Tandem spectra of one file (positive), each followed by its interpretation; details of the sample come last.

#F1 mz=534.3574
strong (>30%): 184.073 [C5H15NO4P+]
medium (5-30%): 81.070 [C6H9+] 86.097 [C5H12N+] 125.000 [C2H6O4P+] 262.253 [C18H32N+]
weak (<5%): 79.054 91.054 93.070 94.065 95.086 [C7H11+] 107.086 109.101 121.101 245.226 250.253 263.237 280.263 337.273
Identity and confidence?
Level 3: LPC 19:2 | C27H52NO7P | [M+H]+. The chain is known only by its carbons and double bonds. Retention 745 s.

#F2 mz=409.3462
strong (>30%): 83.086 [C6H11+]
medium (5-30%): 81.070 [C6H9+] 95.085 [C7H11+] 97.101 [C7H13+] 109.101 [C8H13+] 139.148 [C10H19+] 284.176 409.346 [C29H45O+ (precursor)]
weak (<5%): 97.065 [C6H9O+] 107.085 [C8H11+] 121.101 [C9H13+] 123.081 [C8H11O+] 143.086 157.101 185.132 [C14H17+] 199.149 [C15H19+] 211.149 [C16H19+] 293.226 [C22H29+]
Annotation?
Composition C29H45O+; not identified further. Retention 754 s.

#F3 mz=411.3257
strong (>30%): 83.086 [C6H11+] 268.182 [C19H24O+•] 411.325 [C28H43O2+ (precursor)]
medium (5-30%): 81.070 [C6H9+] 93.070 [C7H9+] 95.086 [C7H11+] 97.065 [C6H9O+] 107.085 [C8H11+] 109.101 [C8H13+] 119.085 [C9H11+] 125.133 [C9H17+] 130.050 133.101 [C10H13+] 145.101 [C11H13+] 173.096 [C12H13O+] 267.174 [C19H23O+] 269.189 [C19H25O+] 393.316 [C28H41O+ (loss of H2O)]
Which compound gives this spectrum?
Composition C28H43O2+; not identified further. Retention 768 s.

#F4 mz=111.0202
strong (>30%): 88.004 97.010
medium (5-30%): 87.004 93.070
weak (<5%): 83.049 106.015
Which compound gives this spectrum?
No annotation. Retention 801 s.

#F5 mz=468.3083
strong (>30%): 89.060 [C4H9O2+] 327.289 [C20H39O3+]
medium (5-30%): 71.086 [C5H11+] 81.070 [C6H9+] 83.086 [C6H11+] 85.101 [C6H13+] 95.085 [C7H11+] 97.101 [C7H13+] 109.101 [C8H13+] 133.086 [C6H13O3+] 155.010 [C3H8O5P+] 283.175 296.294 [C19H38NO+] 447.347 451.363
weak (<5%): 123.117 [C9H15+] 177.112 [C8H17O4+] 407.256 [C20H40O6P+ (loss of C2H7NO)]
Identity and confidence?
Level 3: LPE 17:0 | C22H46NO7P | [M+H]+. The spectrum gives chain length, not branching or attachment site. Retention 802 s.

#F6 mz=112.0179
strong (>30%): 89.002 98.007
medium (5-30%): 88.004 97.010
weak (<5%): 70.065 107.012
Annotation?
Unknown. Retention 821 s.

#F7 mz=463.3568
strong (>30%): 463.357 [C32H47O2+ (precursor)]
medium (5-30%): 81.070 [C6H9+] 83.086 [C6H11+] 95.086 [C7H11+] 107.085 [C8H11+] 109.101 [C8H13+] 133.101 [C10H13+] 173.096 [C12H13O+] 187.111 [C13H15O+] 225.127 [C16H17O+] 243.137 [C16H19O2+] 339.231 [C23H31O2+] 405.315 [C29H41O+ (loss of C3H6O)] 445.346 [C32H45O+ (loss of H2O)]
weak (<5%): 93.070 [C7H9+] 121.101 [C9H13+] 183.117 [C14H15+] 213.127 [C15H17O+]
Which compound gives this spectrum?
Ion formula probably C32H47O2+. Retention 830 s.

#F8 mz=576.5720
strong (>30%): 296.331 [C20H42N+]
medium (5-30%): 81.070 [C6H9+] 95.086 [C7H11+] 97.101 [C7H13+] 314.341 [C20H44NO+] 558.561 [C38H72NO+ (loss of H2O)] 576.574 [C38H74NO2+ (precursor)]
weak (<5%): 83.086 [C6H11+]
What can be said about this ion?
Composition C38H74NO2+; not identified further. Retention 858 s.

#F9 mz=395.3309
strong (>30%): 83.049 [C5H7O+] 83.086 [C6H11+] 97.065 [C6H9O+] 119.086 [C9H11+] 337.289 [C25H37+ (loss of C3H6O)] 395.330 [C28H43O+ (precursor)]
medium (5-30%): 81.070 [C6H9+] 93.070 [C7H9+] 95.085 [C7H11+] 107.086 [C8H11+] 125.132 [C9H17+] 131.086 [C10H11+] 145.101 [C11H13+] 157.101 [C12H13+] 171.117 [C13H15+] 187.148 [C14H19+] 213.164 [C16H21+] 313.288 [C23H37+ (loss of C5H6O)]
What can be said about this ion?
Composition C28H43O+; not identified further. Retention 934 s.

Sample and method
Sample origin: Solanum lycopersicum
Acquired on: Q Exactive
Material: Seedling
Method: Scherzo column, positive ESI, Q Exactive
Time: 2 days post planting
Extract: methanol-water (1:1)
Study: Tomato Endophyte Positive Mode
Tags: Tomato, Endophyte
